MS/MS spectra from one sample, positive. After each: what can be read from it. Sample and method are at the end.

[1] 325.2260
325.2275,14 <C21H29N2O+ precursor>
284.2954,4
243.0867,2
233.1649,43 <C14H21N2O+ (C7H8 lost)>
132.1095,2
123.0807,3
121.1009,3
109.1014,3
97.8818,2
91.0542,53 <C7H7+>
86.0964,100 <C5H12N+>
84.0809,9 <C5H10N+>
ID: Composition C21H29N2O+; not identified further. Class: Carboxylic acids and derivatives. tR 5.2 min.

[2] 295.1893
295.1895,6 <C17H27O4+ precursor>
277.1794,17 <C17H25O3+ (H2O lost)>
249.1843,10 <C16H25O2+ (CH2O2 lost)>
231.1742,14 <C16H23O+ (CH2O2 + H2O lost)>
230.9873,7
213.1641,5 <C16H21+ (CH6O4 lost)>
213.0000,6
212.9767,10
203.1792,10 <C15H23+ (C2H4O4 lost)>
179.1069,5 <C11H15O2+ (C6H12O2 lost)>
175.1115,6 <C12H15O+ (C5H12O3 lost)>
163.1120,4
161.0957,6 <C11H13O+ (C6H14O3 lost)>
149.0963,5 <C10H13O+ (C7H14O3 lost)>
147.1169,7 <C11H15+ (C6H12O4 lost)>
137.0597,100 <C8H9O2+ (C9H18O2 lost)>
135.1168,6 <C10H15+ (C7H12O4 lost)>
121.1012,5 <C9H13+ (C8H14O4 lost)>
115.0868,4
111.0438,13 <C6H7O2+ (C11H20O2 lost)>
109.1011,2
81.0699,6 <C6H9+>
ID: Composition C17H27O4+; not identified further. tR 5.3 min.

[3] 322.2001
322.2011,20 <C18H28NO4+ precursor>
304.1902,10 <C18H26NO3+ (H2O lost)>
290.1743,12 <C17H24NO3+ (CH4O lost)>
272.1642,8 <C17H22NO2+ (CH6O2 lost)>
262.1798,100 <C16H24NO2+ (C2H4O2 lost)>
257.1048,4
244.1699,6 <C16H22NO+ (C2H6O3 lost)>
ID: Ion C18H28NO4+, likely [M+H]+ of C18H27NO4; structure open. tR 5.3 min.

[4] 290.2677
290.2684,100 <C16H36NO3+ precursor>
272.2579,3 <C16H34NO2+ (H2O lost)>
242.2474,34 <C15H32NO+ (CH4O2 lost)>
177.0070,1
122.0811,10 <C4H12NO3+ (C12H24 lost)>
118.0862,3 <C5H12NO2+ (C11H24O lost)>
104.0704,1
88.0756,3 <C4H10NO+>
86.0600,1 <C4H8NO+>
85.1011,1
74.0600,7 <C3H8NO+>
71.0856,1 <C5H11+>
60.0446,1
58.0654,4 <C3H8N+>
57.0702,2 <C4H9+>
56.0498,4 <C3H6N+>
ID: Ion C16H36NO3+, likely [M+H]+ of C16H35NO3; structure open. Class: Organonitrogen compounds. tR 5.3 min.
Structure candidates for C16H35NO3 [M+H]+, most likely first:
  N,N-bis(2-hydroxyethyl)dodecan-1-amine oxide, CCCCCCCCCCCC[N+]([O-])(CCO)CCO 0.49
  none of these 0.51

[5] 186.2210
186.2215,100 <C12H28N+ precursor>
163.0181,9
145.0072,4
121.9660,2
88.0216,3
85.1012,25 <C6H13+ (C6H15N lost)>
71.0856,42 <C5H11+ (C7H17N lost)>
57.0702,65 <C4H9+ (C8H19N lost)>
ID: Composition C12H28N+; not identified further. Class: Organonitrogen compounds. tR 5.4 min.

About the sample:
Species: Pan troglodytes
Mass spectrometer: Q Exactive
Extract: 50% methanol
Method: LC-MS/MS, Q Exactive, DDA
Material: feces
Title: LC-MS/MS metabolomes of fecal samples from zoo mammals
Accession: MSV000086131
